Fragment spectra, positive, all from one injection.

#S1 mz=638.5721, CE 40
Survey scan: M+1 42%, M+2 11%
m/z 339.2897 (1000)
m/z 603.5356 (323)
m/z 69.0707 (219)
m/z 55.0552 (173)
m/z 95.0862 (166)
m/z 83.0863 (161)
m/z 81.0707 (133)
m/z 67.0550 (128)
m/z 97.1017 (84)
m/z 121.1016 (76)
DG 18:1_18:1, C39H72O5, [M+NH4]+; diacylglycerol by its class-specific fragments. Retention time: 7.1 min.
Peak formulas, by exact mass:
- 121.1016 = C9H13+
- 97.1017 = C7H13+
- 95.0862 = C7H11+
- 83.0863 = C6H11+
- 81.0707 = C6H9+
- 69.0707 = C5H9+
- 67.0550 = C5H7+
- 55.0552 = C4H7+

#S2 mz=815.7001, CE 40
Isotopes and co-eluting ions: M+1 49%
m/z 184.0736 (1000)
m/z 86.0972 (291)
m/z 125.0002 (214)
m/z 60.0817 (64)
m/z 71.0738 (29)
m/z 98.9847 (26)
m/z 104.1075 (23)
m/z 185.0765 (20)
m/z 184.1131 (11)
Lipid: SM 42:1;O2 (C47H95N2O6P, [M+H]+). Retention time: 7.1 min.
Peak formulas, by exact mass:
- 184.0736 = C5H15NO4P+
- 125.0002 = C2H6O4P+
- 86.0972 = C5H12N+
- 60.0817 = C3H10N+

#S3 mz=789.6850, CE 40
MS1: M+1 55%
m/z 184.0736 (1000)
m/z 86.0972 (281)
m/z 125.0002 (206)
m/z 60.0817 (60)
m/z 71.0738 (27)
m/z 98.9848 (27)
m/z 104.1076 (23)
sphingomyelin; SM 40:0;O2; C45H93N2O6P; [M+H]+. Retention time: 7.1 min.
Peak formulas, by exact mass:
- 184.0736 = C5H15NO4P+
- 125.0002 = C2H6O4P+
- 86.0972 = C5H12N+
- 60.0817 = C3H10N+

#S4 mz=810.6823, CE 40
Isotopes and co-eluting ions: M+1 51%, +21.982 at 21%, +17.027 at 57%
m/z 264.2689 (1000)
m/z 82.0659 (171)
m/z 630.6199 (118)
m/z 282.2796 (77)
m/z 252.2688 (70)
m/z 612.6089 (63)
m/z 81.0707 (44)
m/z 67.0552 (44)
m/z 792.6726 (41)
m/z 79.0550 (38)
hexosylceramide; HexCer 18:1;O2/24:1; C48H91NO8; [M+H]+. Retention time: 7.1 min.
Peak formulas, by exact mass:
- 82.0659 = C5H8N+
- 81.0707 = C6H9+
- 67.0552 = C5H7+

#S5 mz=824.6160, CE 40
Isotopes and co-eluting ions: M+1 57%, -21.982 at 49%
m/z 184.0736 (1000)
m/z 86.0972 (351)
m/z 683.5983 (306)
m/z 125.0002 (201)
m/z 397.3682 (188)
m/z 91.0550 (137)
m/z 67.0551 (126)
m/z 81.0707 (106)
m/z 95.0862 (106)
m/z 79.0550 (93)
Ion formula C47H87NO8P+; adduct and structure open. Class: Glycerophospholipids. (p = 0.94). Retention time: 7.2 min.
Peak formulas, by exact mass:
- 184.0736 = C5H15NO4P+
- 125.0002 = C2H6O4P+
- 95.0862 = C7H11+
- 91.0550 = C7H7+
- 86.0972 = C5H12N+
- 81.0707 = C6H9+
- 79.0550 = C6H7+
- 67.0551 = C5H7+

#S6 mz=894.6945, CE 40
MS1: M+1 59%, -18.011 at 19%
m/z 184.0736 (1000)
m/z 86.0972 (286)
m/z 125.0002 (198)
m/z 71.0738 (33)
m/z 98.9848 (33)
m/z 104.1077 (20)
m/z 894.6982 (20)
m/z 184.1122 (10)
Fragments are those of a phosphatidylcholine. Mass fits PC 44:4, C52H96NO8P, as [M+H]+. Retention time: 7.2 min.
Peak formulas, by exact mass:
- 894.6982 = precursor
- 184.0736 = C5H15NO4P+
- 125.0002 = C2H6O4P+
- 86.0972 = C5H12N+

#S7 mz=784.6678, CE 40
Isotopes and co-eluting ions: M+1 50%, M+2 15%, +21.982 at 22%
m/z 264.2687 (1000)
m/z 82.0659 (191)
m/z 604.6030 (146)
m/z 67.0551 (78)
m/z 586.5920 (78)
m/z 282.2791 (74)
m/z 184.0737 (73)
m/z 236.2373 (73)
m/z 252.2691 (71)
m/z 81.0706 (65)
Head-group and chain ions give hexosylceramide: HexCer 18:1;O2/22:0, C46H89NO8, [M+H]+. Retention time: 7.2 min.
Peak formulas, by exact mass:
- 82.0659 = C5H8N+
- 81.0706 = C6H9+
- 67.0551 = C5H7+

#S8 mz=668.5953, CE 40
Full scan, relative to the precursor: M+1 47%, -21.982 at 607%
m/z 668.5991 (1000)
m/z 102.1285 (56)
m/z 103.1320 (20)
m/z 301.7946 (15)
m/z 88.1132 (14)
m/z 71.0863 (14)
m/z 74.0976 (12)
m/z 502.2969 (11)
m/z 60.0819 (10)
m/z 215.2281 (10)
[M+Na]+ of Cer 42:3;O2, C42H79NO3. This ion alone may not settle the call. (p = 0.92). Retention time: 7.2 min.
Peak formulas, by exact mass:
- 668.5991 = precursor
- 102.1285 = C6H16N+
- 88.1132 = C5H14N+
- 74.0976 = C4H12N+
- 71.0863 = C5H11+
- 60.0819 = C3H10N+

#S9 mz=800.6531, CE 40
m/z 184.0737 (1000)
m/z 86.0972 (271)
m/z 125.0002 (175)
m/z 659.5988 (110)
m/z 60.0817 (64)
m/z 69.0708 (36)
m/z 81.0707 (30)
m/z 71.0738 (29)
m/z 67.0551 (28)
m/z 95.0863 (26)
Lipid: PC O-38:2 (C46H90NO7P, [M+H]+). Only the total of carbons and double bonds is known. Retention time: 7.2 min.
Peak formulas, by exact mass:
- 184.0737 = C5H15NO4P+
- 125.0002 = C2H6O4P+
- 86.0972 = C5H12N+
- 60.0817 = C3H10N+

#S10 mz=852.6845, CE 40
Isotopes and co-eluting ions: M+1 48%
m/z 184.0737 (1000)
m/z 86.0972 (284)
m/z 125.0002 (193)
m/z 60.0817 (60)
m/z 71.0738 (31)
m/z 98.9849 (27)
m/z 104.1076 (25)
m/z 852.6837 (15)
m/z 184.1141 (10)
[M+H]+ of PC O-42:4, C50H94NO7P (rule-based lipid annotation). Retention time: 7.2 min.
Peak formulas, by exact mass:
- 852.6837 = precursor
- 184.0737 = C5H15NO4P+
- 125.0002 = C2H6O4P+
- 86.0972 = C5H12N+
- 60.0817 = C3H10N+

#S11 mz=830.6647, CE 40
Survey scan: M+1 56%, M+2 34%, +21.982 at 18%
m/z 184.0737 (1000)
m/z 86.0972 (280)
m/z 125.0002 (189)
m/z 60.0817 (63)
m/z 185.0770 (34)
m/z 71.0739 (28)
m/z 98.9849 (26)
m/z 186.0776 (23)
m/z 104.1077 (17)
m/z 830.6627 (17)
phosphatidylcholine; PC 39:1; C47H92NO8P; [M+H]+. Only the total of carbons and double bonds is known. Retention time: 7.2 min.
Peak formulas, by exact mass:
- 830.6627 = precursor
- 184.0737 = C5H15NO4P+
- 125.0002 = C2H6O4P+
- 86.0972 = C5H12N+
- 60.0817 = C3H10N+

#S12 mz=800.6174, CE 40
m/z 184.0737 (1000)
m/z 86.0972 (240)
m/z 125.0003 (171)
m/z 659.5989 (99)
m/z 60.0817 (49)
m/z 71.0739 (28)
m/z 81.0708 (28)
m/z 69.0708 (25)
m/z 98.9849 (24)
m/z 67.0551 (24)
Ion formula C45H87NO8P+; adduct and structure open. Class: Glycerophospholipids. (p = 1.00). Retention time: 7.3 min.
Peak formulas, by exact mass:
- 184.0737 = C5H15NO4P+
- 125.0003 = C2H6O4P+
- 86.0972 = C5H12N+
- 60.0817 = C3H10N+

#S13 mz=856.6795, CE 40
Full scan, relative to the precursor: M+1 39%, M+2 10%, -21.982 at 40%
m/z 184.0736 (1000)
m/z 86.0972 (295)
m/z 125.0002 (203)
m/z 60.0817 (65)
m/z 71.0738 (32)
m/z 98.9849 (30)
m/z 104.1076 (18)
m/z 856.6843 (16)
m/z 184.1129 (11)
Ion formula C49H95NO8P+; adduct and structure open. Class: Glycerophospholipids. (p = 0.99). Retention time: 7.3 min.
Peak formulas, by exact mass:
- 856.6843 = precursor
- 184.0736 = C5H15NO4P+
- 125.0002 = C2H6O4P+
- 86.0972 = C5H12N+
- 60.0817 = C3H10N+

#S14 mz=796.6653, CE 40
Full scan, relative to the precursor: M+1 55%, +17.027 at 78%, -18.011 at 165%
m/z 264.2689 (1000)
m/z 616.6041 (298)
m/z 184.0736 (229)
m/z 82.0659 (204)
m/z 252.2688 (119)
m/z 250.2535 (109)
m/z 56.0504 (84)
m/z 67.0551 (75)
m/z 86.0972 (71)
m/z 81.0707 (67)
HexCer 18:1;O2/23:1, C47H89NO8, [M+H]+; hexosylceramide by its class-specific fragments. Retention time: 7.3 min.
Peak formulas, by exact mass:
- 82.0659 = C5H8N+
- 81.0707 = C6H9+
- 67.0551 = C5H7+
- 56.0504 = C3H6N+

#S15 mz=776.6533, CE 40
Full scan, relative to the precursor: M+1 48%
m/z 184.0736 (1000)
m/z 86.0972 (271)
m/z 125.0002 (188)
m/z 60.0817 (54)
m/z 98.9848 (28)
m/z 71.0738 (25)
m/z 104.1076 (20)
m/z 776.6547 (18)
Lipid: PC O-36:0 (C44H90NO7P, [M+H]+). Retention time: 7.3 min.
Peak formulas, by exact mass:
- 776.6547 = precursor
- 184.0736 = C5H15NO4P+
- 125.0002 = C2H6O4P+
- 86.0972 = C5H12N+
- 60.0817 = C3H10N+

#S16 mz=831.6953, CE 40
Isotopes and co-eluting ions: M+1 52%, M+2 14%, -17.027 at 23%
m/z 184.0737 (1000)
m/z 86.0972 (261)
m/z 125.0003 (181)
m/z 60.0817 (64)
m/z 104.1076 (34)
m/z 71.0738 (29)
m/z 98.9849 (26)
Ion formula C47H96N2O7P+; adduct and structure open. This ion alone may not settle the call. (p = 0.97). Retention time: 7.3 min.
Peak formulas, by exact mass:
- 184.0737 = C5H15NO4P+
- 125.0003 = C2H6O4P+
- 86.0972 = C5H12N+
- 60.0817 = C3H10N+

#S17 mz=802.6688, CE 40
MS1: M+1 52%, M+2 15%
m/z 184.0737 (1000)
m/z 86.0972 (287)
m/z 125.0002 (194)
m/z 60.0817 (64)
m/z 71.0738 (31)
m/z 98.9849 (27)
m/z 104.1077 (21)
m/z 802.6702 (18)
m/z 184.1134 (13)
ether phosphatidylcholine; PC O-38:1; C46H92NO7P; [M+H]+. Retention time: 7.3 min.
Peak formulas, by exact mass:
- 802.6702 = precursor
- 184.0737 = C5H15NO4P+
- 125.0002 = C2H6O4P+
- 86.0972 = C5H12N+
- 60.0817 = C3H10N+

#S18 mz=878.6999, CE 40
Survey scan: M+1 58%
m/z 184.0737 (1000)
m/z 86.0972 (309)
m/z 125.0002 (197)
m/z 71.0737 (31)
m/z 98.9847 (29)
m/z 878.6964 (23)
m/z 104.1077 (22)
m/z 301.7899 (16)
Lipid: PC O-44:5 (C52H96NO7P, [M+H]+). Retention time: 7.4 min.
Peak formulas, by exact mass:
- 878.6964 = precursor
- 184.0737 = C5H15NO4P+
- 125.0002 = C2H6O4P+
- 86.0972 = C5H12N+

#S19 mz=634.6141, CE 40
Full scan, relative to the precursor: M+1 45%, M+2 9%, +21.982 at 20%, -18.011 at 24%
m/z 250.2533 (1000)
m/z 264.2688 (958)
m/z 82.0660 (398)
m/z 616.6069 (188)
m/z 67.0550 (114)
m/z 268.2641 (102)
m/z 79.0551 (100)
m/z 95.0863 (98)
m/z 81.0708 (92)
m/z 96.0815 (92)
ceramide; Cer 41:2;O2; C41H79NO3; [M+H]+. Retention time: 7.4 min.
Peak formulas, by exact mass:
- 616.6069 = C41H78NO2+ loss of H2O
- 96.0815 = C6H10N+
- 95.0863 = C7H11+
- 82.0660 = C5H8N+
- 81.0708 = C6H9+
- 79.0551 = C6H7+
- 67.0550 = C5H7+

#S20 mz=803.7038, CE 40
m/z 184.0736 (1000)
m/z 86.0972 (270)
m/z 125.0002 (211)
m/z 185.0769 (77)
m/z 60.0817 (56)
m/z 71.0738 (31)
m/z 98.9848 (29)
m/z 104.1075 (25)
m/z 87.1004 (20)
C46H96N2O6P+; most likely C46H95N2O6P as [M+H]+. No structure assigned. Class: Sphingolipids. (p = 0.96). Retention time: 7.4 min.
Peak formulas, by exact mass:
- 184.0736 = C5H15NO4P+
- 125.0002 = C2H6O4P+
- 86.0972 = C5H12N+
- 60.0817 = C3H10N+

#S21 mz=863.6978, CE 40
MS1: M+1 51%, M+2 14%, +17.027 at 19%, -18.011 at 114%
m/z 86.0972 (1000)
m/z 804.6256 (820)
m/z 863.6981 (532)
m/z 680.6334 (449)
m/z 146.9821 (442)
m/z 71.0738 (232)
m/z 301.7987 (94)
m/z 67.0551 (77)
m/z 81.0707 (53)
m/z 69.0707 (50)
C49H97N2NaO6P+; most likely C49H97N2O6P as [M+Na]+. No structure assigned. (p = 0.93). Retention time: 7.5 min.
Peak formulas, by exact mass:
- 863.6981 = precursor
- 146.9821 = C2H5NaO4P+
- 86.0972 = C5H12N+
- 81.0707 = C6H9+
- 69.0707 = C5H9+
- 67.0551 = C5H7+

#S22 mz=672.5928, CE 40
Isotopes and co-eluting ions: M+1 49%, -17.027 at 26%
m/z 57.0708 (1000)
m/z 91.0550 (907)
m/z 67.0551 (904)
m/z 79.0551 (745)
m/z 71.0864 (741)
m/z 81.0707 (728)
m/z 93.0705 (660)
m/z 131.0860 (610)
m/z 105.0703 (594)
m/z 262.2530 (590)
Ion formula C43H78NO4+; adduct and structure open. This ion alone may not settle the call. (p = 0.93). Retention time: 7.5 min.
Peak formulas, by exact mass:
- 131.0860 = C10H11+
- 105.0703 = C8H9+
- 93.0705 = C7H9+
- 91.0550 = C7H7+
- 81.0707 = C6H9+
- 79.0551 = C6H7+
- 71.0864 = C5H11+
- 67.0551 = C5H7+
- 57.0708 = C4H9+

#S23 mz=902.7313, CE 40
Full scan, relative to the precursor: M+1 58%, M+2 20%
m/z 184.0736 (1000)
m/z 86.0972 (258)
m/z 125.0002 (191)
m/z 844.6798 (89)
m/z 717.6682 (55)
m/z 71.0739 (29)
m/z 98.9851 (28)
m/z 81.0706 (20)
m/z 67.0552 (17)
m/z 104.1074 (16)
Not annotated. Retention time: 7.5 min.

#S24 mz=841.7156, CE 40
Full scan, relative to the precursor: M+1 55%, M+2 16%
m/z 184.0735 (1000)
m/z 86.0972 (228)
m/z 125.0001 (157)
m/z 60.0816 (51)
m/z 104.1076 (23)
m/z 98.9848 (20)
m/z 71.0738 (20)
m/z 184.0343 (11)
sphingomyelin; SM 44:2;O2; C49H97N2O6P; [M+H]+. Only the total of carbons and double bonds is known. Retention time: 7.5 min.
Peak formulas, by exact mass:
- 184.0735 = C5H15NO4P+
- 125.0001 = C2H6O4P+
- 86.0972 = C5H12N+
- 60.0816 = C3H10N+

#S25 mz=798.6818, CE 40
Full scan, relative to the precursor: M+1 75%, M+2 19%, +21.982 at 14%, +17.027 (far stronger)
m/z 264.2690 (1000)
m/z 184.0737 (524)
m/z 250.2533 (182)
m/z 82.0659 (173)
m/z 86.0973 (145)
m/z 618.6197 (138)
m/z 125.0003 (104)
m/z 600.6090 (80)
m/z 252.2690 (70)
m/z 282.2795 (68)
[M+H]+ of HexCer 18:1;O2/23:0, C47H91NO8 (rule-based lipid annotation). Retention time: 7.5 min.
Peak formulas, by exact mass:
- 82.0659 = C5H8N+

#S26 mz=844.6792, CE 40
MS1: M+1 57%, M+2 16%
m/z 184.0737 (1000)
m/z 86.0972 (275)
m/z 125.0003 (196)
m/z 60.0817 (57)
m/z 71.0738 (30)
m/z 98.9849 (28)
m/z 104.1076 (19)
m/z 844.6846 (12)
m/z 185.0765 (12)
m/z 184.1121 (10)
PC 40:1, C48H94NO8P, [M+H]+; phosphatidylcholine by its class-specific fragments. Sum composition; the individual chains are not resolved. Retention time: 7.5 min.
Peak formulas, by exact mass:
- 844.6846 = precursor
- 184.0737 = C5H15NO4P+
- 125.0003 = C2H6O4P+
- 86.0972 = C5H12N+
- 60.0817 = C3H10N+

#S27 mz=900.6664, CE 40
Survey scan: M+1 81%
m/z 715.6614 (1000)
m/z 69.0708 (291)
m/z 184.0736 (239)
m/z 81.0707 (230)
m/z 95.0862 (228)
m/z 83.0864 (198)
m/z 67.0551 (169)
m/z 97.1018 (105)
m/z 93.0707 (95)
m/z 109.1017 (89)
Level 3: PS 44:2 | C50H94NO10P | [M+H]+. Retention time: 7.5 min.
Peak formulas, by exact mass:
- 109.1017 = C8H13+
- 97.1018 = C7H13+
- 95.0862 = C7H11+
- 93.0707 = C7H9+
- 83.0864 = C6H11+
- 81.0707 = C6H9+
- 69.0708 = C5H9+
- 67.0551 = C5H7+

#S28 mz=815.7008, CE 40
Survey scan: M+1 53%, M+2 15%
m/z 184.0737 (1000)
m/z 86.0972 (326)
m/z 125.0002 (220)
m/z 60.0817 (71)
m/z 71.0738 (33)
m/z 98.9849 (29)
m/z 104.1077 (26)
sphingomyelin; SM 42:1;O2; C47H95N2O6P; [M+H]+. Sum composition; the individual chains are not resolved. Retention time: 7.5 min.
Peak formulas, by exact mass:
- 184.0737 = C5H15NO4P+
- 125.0002 = C2H6O4P+
- 86.0972 = C5H12N+
- 60.0817 = C3H10N+

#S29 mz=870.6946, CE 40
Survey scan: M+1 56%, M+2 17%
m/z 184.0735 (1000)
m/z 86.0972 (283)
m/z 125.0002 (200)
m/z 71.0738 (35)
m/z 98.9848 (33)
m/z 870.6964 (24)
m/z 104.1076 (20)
Fragments are those of a phosphatidylcholine. Mass fits PC 42:2, C50H96NO8P, as [M+H]+. Sum composition; the individual chains are not resolved. Retention time: 7.5 min.
Peak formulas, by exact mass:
- 870.6964 = precursor
- 184.0735 = C5H15NO4P+
- 125.0002 = C2H6O4P+
- 86.0972 = C5H12N+

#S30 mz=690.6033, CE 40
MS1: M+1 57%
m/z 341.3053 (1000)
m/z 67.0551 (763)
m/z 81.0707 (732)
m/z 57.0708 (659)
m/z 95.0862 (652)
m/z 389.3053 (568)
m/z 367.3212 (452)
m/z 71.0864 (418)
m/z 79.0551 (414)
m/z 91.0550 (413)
Lipid: DG 40:4 (C43H76O5, [M+NH4]+). Retention time: 7.6 min.
Peak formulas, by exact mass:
- 95.0862 = C7H11+
- 91.0550 = C7H7+
- 81.0707 = C6H9+
- 79.0551 = C6H7+
- 71.0864 = C5H11+
- 67.0551 = C5H7+
- 57.0708 = C4H9+

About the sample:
Species: Homo sapiens; Rickettsia parkeri
Instrument: Thermo Q Exactive HF hybrid Orbitrap
Study design: Human A549 lung cells were infected with the obligate intracellular bacterium Rickettsia parkeri or mock-infected, and analysed by metabolomics and lipidomics after 4 days. The aim was to find host metabolic pathways depleted in infected cells that match pathways predicted to be lost in Rickettsiaceae.
Strain: A549
Treatment: Rickettsia parkeri infection
Material: A549 cells
Time: 4 days
Project: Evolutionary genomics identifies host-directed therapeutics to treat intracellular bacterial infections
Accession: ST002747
